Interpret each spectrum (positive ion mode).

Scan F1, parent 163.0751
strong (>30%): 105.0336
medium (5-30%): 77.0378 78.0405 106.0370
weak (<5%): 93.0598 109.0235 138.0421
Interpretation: Ion formula C10H11O2+; adduct and structure open. RT 4.9 min.
Structure candidates, most likely first: Allyl benzoate, C=CCOC(=O)c1ccccc1 as [M+H]+: 0.25; Benzoylacetone, CC(=O)CC(=O)c1ccccc1 as [M+H]+: 0.11; 3-hydroxypropyl benzoate, O=C(OCCCO)c1ccccc1 as [M+H-H2O]+: 0.06; none of these: 0.58
Assigned peaks: 105.0336 = C7H5O+; 77.0378 = C6H5+

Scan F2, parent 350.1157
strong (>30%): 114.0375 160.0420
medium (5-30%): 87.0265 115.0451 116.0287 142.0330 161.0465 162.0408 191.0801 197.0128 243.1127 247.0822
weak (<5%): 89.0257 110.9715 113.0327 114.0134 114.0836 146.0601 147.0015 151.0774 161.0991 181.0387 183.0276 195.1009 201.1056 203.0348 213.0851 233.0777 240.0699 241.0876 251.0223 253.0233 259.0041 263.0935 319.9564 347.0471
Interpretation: Ampicillin, CC1(C)SC2C(NC(=O)C(N)c3ccccc3)C(=O)N2C1C(=O)O or a close isomer (C16H19N3O4S, [M+H]+). RT 3.6 min.
Structure candidates for C16H19N3O4S [M+H]+, most likely first: Ampicillin, CC1(C)SC2C(NC(=O)C(N)c3ccccc3)C(=O)N2C1C(=O)O: 0.45; CC1(C)SC(C2NC(=O)C(c3ccccc3)NC2=O)NC1C(=O)O: 0.09; CC1(C)SC2N(C(=O)C2(C)NC(=O)c2ccc(N)cc2)C1C(=O)O: 0.05; CC1(C(=O)O)CSC2C(NC(=O)C(N)c3ccccc3)C(=O)N2C1: 0.04; none of these: 0.37
Assigned peaks: 243.1127 = C14H15N2O2+; 241.0876 = C12H17O3S+; 191.0801 = C10H11N2O2+; 160.0420 = C6H10NO2S+; 146.0601 = C9H8NO+; 114.0375 = C5H8NS+; 87.0265 = C4H7S+

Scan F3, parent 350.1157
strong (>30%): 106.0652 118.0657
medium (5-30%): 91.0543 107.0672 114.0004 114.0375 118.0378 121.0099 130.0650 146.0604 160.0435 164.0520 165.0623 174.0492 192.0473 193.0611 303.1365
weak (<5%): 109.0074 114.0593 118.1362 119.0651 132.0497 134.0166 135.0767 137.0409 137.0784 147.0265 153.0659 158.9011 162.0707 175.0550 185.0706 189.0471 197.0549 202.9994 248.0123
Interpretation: Ampicillin, CC1(C)SC2C(NC(=O)C(N)c3ccccc3)C(=O)N2C1C(=O)O or a close isomer (C16H19N3O4S, [M+H]+). RT 3.1 min.
Structure candidates for C16H19N3O4S [M+H]+, most likely first: Ampicillin, CC1(C)SC2C(NC(=O)C(N)c3ccccc3)C(=O)N2C1C(=O)O: 0.96; none of these: 0.04
Assigned peaks: 193.0611 = C9H9N2O3+; 192.0473 = C10H10NOS+; 189.0471 = C10H9N2S+; 164.0520 = C9H10NS+; 147.0265 = C9H7S+; 146.0604 = C9H8NO+; 137.0409 = C8H9S+; 130.0650 = C9H8N+; 121.0099 = C7H5S+; 118.0657 = C8H8N+; 114.0375 = C5H8NS+; 114.0004 = C4H4NOS+; 106.0652 = C7H8N+; 91.0543 = C7H7+

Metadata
MS platform: maXis
Study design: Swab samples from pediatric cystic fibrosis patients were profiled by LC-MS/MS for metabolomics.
Run type: blank
Method: maXis LC-MS/MS
Title: Pediatric CF samples
